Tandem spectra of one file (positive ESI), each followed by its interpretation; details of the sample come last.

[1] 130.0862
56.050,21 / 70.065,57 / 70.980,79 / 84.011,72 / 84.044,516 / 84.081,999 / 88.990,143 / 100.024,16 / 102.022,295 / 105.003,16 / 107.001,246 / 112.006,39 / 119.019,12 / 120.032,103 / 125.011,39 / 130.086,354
Likely formula C6H11NO2 ([M+H]+, ion C6H12NO2+). (p = 0.97). RT = 0.3 min.
Fragment ions: 70.065 C4H8N+ (loss of C2H4O2) | 84.044 C4H6NO+ (loss of C2H6O) | 84.081 C5H10N+ (loss of CH2O2) | 130.086 C6H12NO2+ (precursor)
Chance of each structure for C6H11NO2 [M+H]+: 0.12 Pipecolic acid, O=C(O)C1CCCCN1 | 0.05 cycloleucine, NC1(C(=O)O)CCCC1 | 0.03 2-iminohexanoic acid, CCCCC(=N)C(=O)O | 0.80 none of these

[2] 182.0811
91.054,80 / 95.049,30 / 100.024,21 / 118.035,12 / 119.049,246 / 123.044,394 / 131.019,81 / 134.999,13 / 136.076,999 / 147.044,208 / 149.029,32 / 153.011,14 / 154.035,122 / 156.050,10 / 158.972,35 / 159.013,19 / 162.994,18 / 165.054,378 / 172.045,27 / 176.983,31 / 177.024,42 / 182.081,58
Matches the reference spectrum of Tyrosine. Formula C9H11NO3, ion [M+H]+, structure NC(Cc1ccc(O)cc1)C(=O)O. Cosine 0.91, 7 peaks. RT = 0.4 min.
Fragment ions: 91.054 C7H7+ (loss of C2H5NO3) | 95.049 C6H7O+ (loss of C3H5NO2) | 119.049 C8H7O+ (loss of CH5NO2) | 123.044 C7H7O2+ (loss of C2H5NO) | 136.076 C8H10NO+ (loss of CH2O2) | 147.044 C9H7O2+ (loss of H2O + NH3) | 165.054 C9H9O3+ (loss of NH3) | 182.081 C9H12NO3+ (precursor)

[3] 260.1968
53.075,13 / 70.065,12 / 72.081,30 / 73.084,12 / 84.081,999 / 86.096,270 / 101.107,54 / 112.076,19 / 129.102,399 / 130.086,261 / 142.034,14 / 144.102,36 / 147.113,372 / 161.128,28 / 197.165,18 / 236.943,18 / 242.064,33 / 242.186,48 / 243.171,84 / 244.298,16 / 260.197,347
[M+H]+, C12H25N3O3, CC(C)CC(NC(=O)C(N)CCCCN)C(=O)O, H-Lys-Leu-OH [level 2] The spectrum does not separate it from isoleucyl-lysine (CCC(C)C(N)C(=O)NC(CCCCN)C(=O)O). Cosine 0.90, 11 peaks. RT = 0.4 min.
Fragment ions: 84.081 C5H10N+ | 86.096 C5H12N+ | 101.107 C5H13N2+ | 129.102 C6H13N2O+ | 130.086 C6H12NO2+ | 147.113 C6H15N2O2+ | 197.165 C11H21N2O+ (loss of CH5NO2) | 242.186 C12H24N3O2+ (loss of H2O) | 243.171 C12H23N2O3+ (loss of NH3) | 260.197 C12H26N3O3+ (precursor)

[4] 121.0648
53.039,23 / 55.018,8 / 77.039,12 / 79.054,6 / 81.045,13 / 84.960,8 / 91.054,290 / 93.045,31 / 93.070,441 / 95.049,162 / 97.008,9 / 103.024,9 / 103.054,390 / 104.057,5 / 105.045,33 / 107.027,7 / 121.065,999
Ion formula C8H9O+; adduct and structure open. (p = 1.00). RT = 0.4 min.
Fragment ions: 53.039 C4H5+ (loss of C4H4O) | 91.054 C7H7+ (loss of CH2O) | 93.070 C7H9+ (loss of CO) | 95.049 C6H7O+ (loss of C2H2) | 103.054 C8H7+ (loss of H2O) | 121.065 C8H9O+ (precursor)

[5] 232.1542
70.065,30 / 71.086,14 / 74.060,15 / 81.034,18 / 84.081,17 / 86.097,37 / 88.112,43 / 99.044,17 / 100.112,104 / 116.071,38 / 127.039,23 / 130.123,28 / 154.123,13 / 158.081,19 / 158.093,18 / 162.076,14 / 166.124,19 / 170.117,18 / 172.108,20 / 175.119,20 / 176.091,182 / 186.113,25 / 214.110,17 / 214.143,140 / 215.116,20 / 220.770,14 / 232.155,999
Ion formula C11H22NO4+; adduct and structure open. (p = 0.99). RT = 0.4 min.
Fragment ions: 70.065 C4H8N+ | 71.086 C5H11+ | 74.060 C3H8NO+ | 81.034 C5H5O+ | 84.081 C5H10N+ | 86.097 C5H12N+ | 88.112 C5H14N+ | 99.044 C5H7O2+ | 100.112 C6H14N+ | 116.071 C5H10NO2+ | 127.039 C6H7O3+ | 130.123 C7H16NO+ | 154.123 C9H16NO+ (loss of C2H6O3) | 158.081 C7H12NO3+ (loss of C4H10O) | 162.076 C6H12NO4+ (loss of C5H10) | 166.124 C10H16NO+ (loss of CH6O3) | 170.117 C9H16NO2+ (loss of C2H6O2) | 176.091 C7H14NO4+ (loss of C4H8) | 186.113 C9H16NO3+ (loss of C2H6O) | 214.143 C11H20NO3+ (loss of H2O) | 232.155 C11H22NO4+ (precursor)

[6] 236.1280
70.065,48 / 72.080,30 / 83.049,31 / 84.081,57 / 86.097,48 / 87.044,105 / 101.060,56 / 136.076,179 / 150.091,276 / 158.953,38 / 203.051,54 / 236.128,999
Tentative composition C13H18NO3+. (p = 0.83). RT = 0.5 min.
Fragment ions: 70.065 C4H8N+ | 72.080 C4H10N+ | 83.049 C5H7O+ | 84.081 C5H10N+ | 86.097 C5H12N+ | 87.044 C4H7O2+ | 101.060 C5H9O2+ | 136.076 C8H10NO+ | 150.091 C9H12NO+ (loss of C4H6O2) | 236.128 C13H18NO3+ (precursor)

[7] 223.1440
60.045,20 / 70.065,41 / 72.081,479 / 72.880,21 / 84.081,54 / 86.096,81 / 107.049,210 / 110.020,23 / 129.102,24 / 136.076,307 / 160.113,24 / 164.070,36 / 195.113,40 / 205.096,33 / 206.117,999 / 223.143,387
Ion formula C12H19N2O2+; adduct and structure open. (p = 1.00). RT = 0.5 min.
Fragment ions: 70.065 C4H8N+ | 72.081 C4H10N+ | 84.081 C5H10N+ | 86.096 C5H12N+ | 107.049 C7H7O+ | 136.076 C8H10NO+ (loss of C4H9NO) | 206.117 C12H16NO2+ (loss of NH3) | 223.143 C12H19N2O2+ (precursor)

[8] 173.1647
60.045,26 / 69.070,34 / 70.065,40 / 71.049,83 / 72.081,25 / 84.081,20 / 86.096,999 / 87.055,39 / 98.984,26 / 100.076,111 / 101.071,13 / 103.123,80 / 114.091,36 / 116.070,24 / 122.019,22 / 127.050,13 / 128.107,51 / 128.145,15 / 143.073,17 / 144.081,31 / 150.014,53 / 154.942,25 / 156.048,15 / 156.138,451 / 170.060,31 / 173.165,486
Likely formula C9H20N2O ([M+H]+, ion C9H21N2O+). (p = 0.97). RT = 0.5 min.
Fragment ions: 71.049 C4H7O+ | 86.096 C5H12N+ (loss of C4H9NO) | 100.076 C5H10NO+ (loss of C4H11N) | 103.123 C5H15N2+ (loss of C4H6O) | 128.107 C7H14NO+ (loss of C2H7N) | 156.138 C9H18NO+ (loss of NH3) | 173.165 C9H21N2O+ (precursor)
Chance of each structure for C9H20N2O [M+H]+: 0.11 N-(5-aminopentyl)butanamide, CCCC(=O)NCCCCCN (in silico) | 0.05 N-(5-aminopentyl)-2-methylpropanamide, CC(C)C(=O)NCCCCCN | 0.84 none of these

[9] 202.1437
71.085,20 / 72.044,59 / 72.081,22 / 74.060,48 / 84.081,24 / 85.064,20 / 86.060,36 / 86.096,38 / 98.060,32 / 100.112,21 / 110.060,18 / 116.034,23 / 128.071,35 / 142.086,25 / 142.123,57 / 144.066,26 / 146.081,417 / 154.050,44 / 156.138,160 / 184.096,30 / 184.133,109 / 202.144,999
Ion formula C10H20NO3+; adduct and structure open. (p = 1.00). RT = 0.5 min.
Fragment ions: 71.085 C5H11+ | 72.044 C3H6NO+ | 72.081 C4H10N+ | 74.060 C3H8NO+ | 84.081 C5H10N+ | 85.064 C5H9O+ | 86.060 C4H8NO+ | 86.096 C5H12N+ | 98.060 C5H8NO+ | 100.112 C6H14N+ | 110.060 C6H8NO+ (loss of C4H12O2) | 116.034 C4H6NO3+ (loss of C6H14) | 128.071 C6H10NO2+ (loss of C4H10O) | 142.086 C7H12NO2+ (loss of C3H8O) | 142.123 C8H16NO+ (loss of C2H4O2) | 144.066 C6H10NO3+ (loss of C4H10) | 146.081 C6H12NO3+ (loss of C4H8) | 156.138 C9H18NO+ (loss of CH2O2) | 184.133 C10H18NO2+ (loss of H2O) | 202.144 C10H20NO3+ (precursor)

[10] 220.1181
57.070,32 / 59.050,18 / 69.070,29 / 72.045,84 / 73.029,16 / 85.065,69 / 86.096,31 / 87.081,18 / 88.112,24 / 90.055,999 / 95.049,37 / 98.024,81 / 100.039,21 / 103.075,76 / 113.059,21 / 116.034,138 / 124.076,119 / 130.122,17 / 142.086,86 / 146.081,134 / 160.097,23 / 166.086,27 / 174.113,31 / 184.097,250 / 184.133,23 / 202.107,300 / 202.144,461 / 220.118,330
Level 2: pantothenic acid | C9H17NO5 | [M+H]+ | CC(C)(CO)C(O)C(=O)NCCC(=O)O. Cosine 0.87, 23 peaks. RT = 0.5 min.
Fragment ions: 57.070 C4H9+ | 59.050 C3H7O+ | 69.070 C5H9+ | 72.045 C3H6NO+ | 73.029 C3H5O2+ | 85.065 C5H9O+ | 86.096 C5H12N+ | 87.081 C5H11O+ | 90.055 C3H8NO2+ | 95.049 C6H7O+ | 98.024 C4H4NO2+ | 100.039 C4H6NO2+ | 103.075 C5H11O2+ | 113.059 C6H9O2+ | 116.034 C4H6NO3+ | 124.076 C7H10NO+ (loss of C2H8O4) | 142.086 C7H12NO2+ (loss of C2H6O3) | 160.097 C7H14NO3+ (loss of C2H4O2) | 166.086 C9H12NO2+ (loss of 3 H2O) | 174.113 C8H16NO3+ (loss of CH2O2) | 184.097 C9H14NO3+ (loss of 2 H2O) | 202.107 C9H16NO4+ (loss of H2O) | 220.118 C9H18NO5+ (precursor)

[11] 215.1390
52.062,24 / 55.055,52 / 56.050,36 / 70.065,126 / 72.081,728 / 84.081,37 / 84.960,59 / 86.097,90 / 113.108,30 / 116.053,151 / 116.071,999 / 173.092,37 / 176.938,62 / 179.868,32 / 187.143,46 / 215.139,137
Neutral formula C10H18N2O3 ([M+H]+); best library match Valylproline, SMILES C(=O)(C(N)C(C)C)N1CCCC1C(=O)O. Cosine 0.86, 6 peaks. RT = 0.6 min.
Fragment ions: 55.055 C4H7+ | 70.065 C4H8N+ pyrrolinium (proline/pyrrolidine immonium) | 72.081 C4H10N+ valine immonium | 84.081 C5H10N+ | 86.097 C5H12N+ | 116.071 C5H10NO2+ (loss of C5H9NO) | 215.139 C10H19N2O3+ (precursor)

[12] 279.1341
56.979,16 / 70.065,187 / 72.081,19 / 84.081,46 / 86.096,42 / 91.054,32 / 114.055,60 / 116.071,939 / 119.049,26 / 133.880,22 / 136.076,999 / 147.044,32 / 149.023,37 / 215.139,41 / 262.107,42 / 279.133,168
Level 2: tyrosyl-proline | C14H18N2O4 | [M+H]+ | c1cc(CC(N)C(=O)N2CCCC2C(=O)O)ccc1O. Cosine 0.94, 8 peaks. RT = 0.6 min.
Fragment ions: 70.065 C4H8N+ pyrrolinium (proline/pyrrolidine immonium) | 91.054 C7H7+ benzyl/tropylium | 114.055 C5H8NO2+ | 116.071 C5H10NO2+ | 119.049 C8H7O+ | 136.076 C8H10NO+ tyrosine immonium | 147.044 C9H7O2+ | 262.107 C14H16NO4+ (loss of NH3) | 279.133 C14H19N2O4+ (precursor)

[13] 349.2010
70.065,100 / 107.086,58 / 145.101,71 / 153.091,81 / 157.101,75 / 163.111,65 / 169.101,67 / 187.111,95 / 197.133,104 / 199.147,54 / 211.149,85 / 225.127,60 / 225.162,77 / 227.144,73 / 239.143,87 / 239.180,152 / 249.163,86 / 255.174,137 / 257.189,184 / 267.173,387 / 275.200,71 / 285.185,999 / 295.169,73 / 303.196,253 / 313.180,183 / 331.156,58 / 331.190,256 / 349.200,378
Ion formula C20H29O5+; adduct and structure open. (p = 1.00). RT = 0.6 min.
Fragment ions: 107.086 C8H11+ | 145.101 C11H13+ | 153.091 C9H13O2+ | 157.101 C12H13+ | 163.111 C11H15O+ | 169.101 C13H13+ | 187.111 C13H15O+ | 197.133 C15H17+ | 199.147 C15H19+ | 211.149 C16H19+ | 227.144 C16H19O+ | 239.143 C17H19O+ | 239.180 C18H23+ | 249.163 C19H21+ | 255.174 C18H23O+ (loss of C2H6O4) | 257.189 C18H25O+ (loss of C2H4O4) | 267.173 C19H23O+ (loss of CH6O4) | 275.200 C18H27O2+ (loss of C2H2O3) | 285.185 C19H25O2+ (loss of CH2O2 + H2O) | 295.169 C20H23O2+ (loss of 3 H2O) | 303.196 C19H27O3+ (loss of CH2O2) | 313.180 C20H25O3+ (loss of 2 H2O) | 331.190 C20H27O4+ (loss of H2O) | 349.200 C20H29O5+ (precursor)

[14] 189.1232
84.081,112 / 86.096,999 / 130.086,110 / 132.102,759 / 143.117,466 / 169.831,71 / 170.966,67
Likely formula C8H16N2O3 ([M+H]+, ion C8H17N2O3+). Likely class: Carboxylic acids and derivatives. (p = 0.96). RT = 0.6 min.
Fragment ions: 84.081 C5H10N+ | 86.096 C5H12N+ | 130.086 C6H12NO2+ (loss of C2H5NO) | 132.102 C6H14NO2+ (loss of C2H3NO) | 143.117 C7H15N2O+ (loss of CH2O2)
Chance of each structure for C8H16N2O3 [M+H]+: 0.15 Gly-Ile, CCC(C)C(NC(=O)CN)C(=O)O | 0.12 Gly-Leu, CC(C)CC(NC(=O)CN)C(=O)O | 0.73 none of these

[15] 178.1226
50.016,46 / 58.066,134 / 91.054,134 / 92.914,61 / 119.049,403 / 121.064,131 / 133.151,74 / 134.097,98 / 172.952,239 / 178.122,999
Ion formula C11H16NO+; adduct and structure open. (p = 1.00). RT = 0.8 min.
Fragment ions: 58.066 C3H8N+ | 91.054 C7H7+ (loss of C4H9NO) | 119.049 C8H7O+ (loss of C3H9N) | 121.064 C8H9O+ (loss of C3H7N) | 134.097 C9H12N+ (loss of C2H4O) | 178.122 C11H16NO+ (precursor)
Chance of each structure for C11H16NO [M]+: 0.25 (2-formylphenyl)methyl-trimethylazanium, C[N+](C)(C)Cc1ccccc1C=O | 0.06 [(E)-2-(4-hydroxyphenyl)ethenyl]-trimethylazanium, C[N+](C)(C)C=Cc1ccc(O)cc1 | 0.05 trimethyl(phenacyl)azanium, C[N+](C)(C)CC(=O)c1ccccc1 | 0.04 trimethyl-(4-methylbenzoyl)azanium, Cc1ccc(C(=O)[N+](C)(C)C)cc1 | 0.60 none of these

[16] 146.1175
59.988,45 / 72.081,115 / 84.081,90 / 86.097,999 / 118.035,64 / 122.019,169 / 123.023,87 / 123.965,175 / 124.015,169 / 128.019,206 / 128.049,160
Ion formula C7H16NO2+; adduct and structure open. (p = 1.00). RT = 0.8 min.
Fragment ions: 72.081 C4H10N+ (loss of C3H6O2) | 84.081 C5H10N+ (loss of C2H6O2) | 86.097 C5H12N+ (loss of C2H4O2)

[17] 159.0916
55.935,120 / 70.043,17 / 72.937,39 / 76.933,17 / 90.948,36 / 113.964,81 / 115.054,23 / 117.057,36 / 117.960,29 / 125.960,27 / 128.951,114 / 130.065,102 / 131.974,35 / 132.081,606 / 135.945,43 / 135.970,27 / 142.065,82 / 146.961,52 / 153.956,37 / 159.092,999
Ion formula C10H11N2+; adduct and structure open. (p = 0.96). RT = 0.9 min.
Fragment ions: 130.065 C9H8N+ (loss of CH3N) | 132.081 C9H10N+ (loss of HCN) | 142.065 C10H8N+ (loss of NH3) | 159.092 C10H11N2+ (precursor)

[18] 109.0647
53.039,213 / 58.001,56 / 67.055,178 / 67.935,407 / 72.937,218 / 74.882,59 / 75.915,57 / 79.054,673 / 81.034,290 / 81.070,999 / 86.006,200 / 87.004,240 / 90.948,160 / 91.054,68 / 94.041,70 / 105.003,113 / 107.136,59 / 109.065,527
Ion formula C7H9O+; adduct and structure open. (p = 1.00). RT = 0.9 min.
Fragment ions: 53.039 C4H5+ (loss of C3H4O) | 67.055 C5H7+ (loss of C2H2O) | 79.054 C6H7+ (loss of CH2O) | 81.034 C5H5O+ (loss of C2H4) | 81.070 C6H9+ (loss of CO) | 91.054 C7H7+ (loss of H2O) | 109.065 C7H9O+ (precursor)
Chance of each structure for C7H8O [M+H]+: 0.07 Benzyl alcohol, OCc1ccccc1 | 0.04 2-propenylfuran, CC=Cc1ccco1 | 0.89 none of these

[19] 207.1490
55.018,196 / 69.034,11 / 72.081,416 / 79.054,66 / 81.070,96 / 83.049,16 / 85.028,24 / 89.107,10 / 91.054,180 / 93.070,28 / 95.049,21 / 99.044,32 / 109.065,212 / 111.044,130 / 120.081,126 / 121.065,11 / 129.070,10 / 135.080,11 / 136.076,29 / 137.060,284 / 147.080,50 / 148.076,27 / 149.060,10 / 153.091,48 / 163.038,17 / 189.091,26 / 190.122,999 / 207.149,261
Likely formula C12H18N2O ([M+H]+, ion C12H19N2O+). (p = 0.99). RT = 1.0 min.
Fragment ions: 55.018 C3H3O+ | 72.081 C4H10N+ | 79.054 C6H7+ | 81.070 C6H9+ | 91.054 C7H7+ | 109.065 C7H9O+ (loss of C5H10N2) | 120.081 C8H10N+ (loss of C4H9NO) | 147.080 C10H11O+ (loss of C2H8N2) | 190.122 C12H16NO+ (loss of NH3) | 207.149 C12H19N2O+ (precursor)
Chance of each structure for C12H18N2O [M+H]+: 0.20 N-(4-aminobutyl)-2-phenylacetamide, NCCCCNC(=O)Cc1ccccc1 (in silico) | 0.03 N-(4-aminobutyl)-4-methylbenzamide, Cc1ccc(C(=O)NCCCCN)cc1 (in silico) | 0.77 none of these

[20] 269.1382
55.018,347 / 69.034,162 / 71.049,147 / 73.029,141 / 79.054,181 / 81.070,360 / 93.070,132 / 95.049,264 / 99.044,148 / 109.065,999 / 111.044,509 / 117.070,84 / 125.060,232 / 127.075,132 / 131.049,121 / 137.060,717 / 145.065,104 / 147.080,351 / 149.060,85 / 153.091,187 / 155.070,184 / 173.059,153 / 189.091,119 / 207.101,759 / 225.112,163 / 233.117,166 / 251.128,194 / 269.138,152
Ion formula C14H21O5+; adduct and structure open. (p = 0.97). RT = 1.1 min.
Fragment ions: 55.018 C3H3O+ | 69.034 C4H5O+ | 71.049 C4H7O+ | 73.029 C3H5O2+ | 79.054 C6H7+ | 81.070 C6H9+ | 93.070 C7H9+ | 95.049 C6H7O+ | 99.044 C5H7O2+ | 109.065 C7H9O+ | 111.044 C6H7O2+ | 117.070 C9H9+ | 125.060 C7H9O2+ | 127.075 C7H11O2+ | 131.049 C9H7O+ | 137.060 C8H9O2+ | 145.065 C10H9O+ | 147.080 C10H11O+ | 149.060 C9H9O2+ | 153.091 C9H13O2+ | 155.070 C8H11O3+ | 173.059 C11H9O2+ (loss of C3H12O3) | 189.091 C12H13O2+ (loss of C2H8O3) | 207.101 C12H15O3+ (loss of C2H6O2) | 225.112 C12H17O4+ (loss of C2H4O) | 233.117 C14H17O3+ (loss of 2 H2O) | 251.128 C14H19O4+ (loss of H2O) | 269.138 C14H21O5+ (precursor)

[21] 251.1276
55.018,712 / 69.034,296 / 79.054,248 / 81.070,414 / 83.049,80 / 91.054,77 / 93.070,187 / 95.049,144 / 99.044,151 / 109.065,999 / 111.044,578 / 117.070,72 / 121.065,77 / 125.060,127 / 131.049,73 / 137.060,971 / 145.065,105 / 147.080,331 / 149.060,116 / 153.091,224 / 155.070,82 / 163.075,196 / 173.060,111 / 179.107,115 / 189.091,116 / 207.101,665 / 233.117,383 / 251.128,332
Ion formula C14H19O4+; adduct and structure open. (p = 1.00). RT = 1.1 min.
Fragment ions: 55.018 C3H3O+ | 69.034 C4H5O+ | 79.054 C6H7+ | 81.070 C6H9+ | 83.049 C5H7O+ | 91.054 C7H7+ | 93.070 C7H9+ | 95.049 C6H7O+ | 99.044 C5H7O2+ | 109.065 C7H9O+ | 111.044 C6H7O2+ | 117.070 C9H9+ | 121.065 C8H9O+ | 125.060 C7H9O2+ | 131.049 C9H7O+ | 137.060 C8H9O2+ | 145.065 C10H9O+ | 147.080 C10H11O+ | 149.060 C9H9O2+ | 153.091 C9H13O2+ (loss of C5H6O2) | 155.070 C8H11O3+ (loss of C6H8O) | 163.075 C10H11O2+ (loss of C4H8O2) | 173.060 C11H9O2+ (loss of C3H10O2) | 179.107 C11H15O2+ (loss of C3H4O2) | 189.091 C12H13O2+ (loss of C2H6O2) | 207.101 C12H15O3+ (loss of C2H4O) | 233.117 C14H17O3+ (loss of H2O) | 251.128 C14H19O4+ (precursor)

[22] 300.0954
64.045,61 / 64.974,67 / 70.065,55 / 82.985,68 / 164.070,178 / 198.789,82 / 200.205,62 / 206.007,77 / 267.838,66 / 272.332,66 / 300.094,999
No annotation. RT = 1.4 min

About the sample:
Source given for the study: environmental samples
Acquired on: Q Exactive
Method: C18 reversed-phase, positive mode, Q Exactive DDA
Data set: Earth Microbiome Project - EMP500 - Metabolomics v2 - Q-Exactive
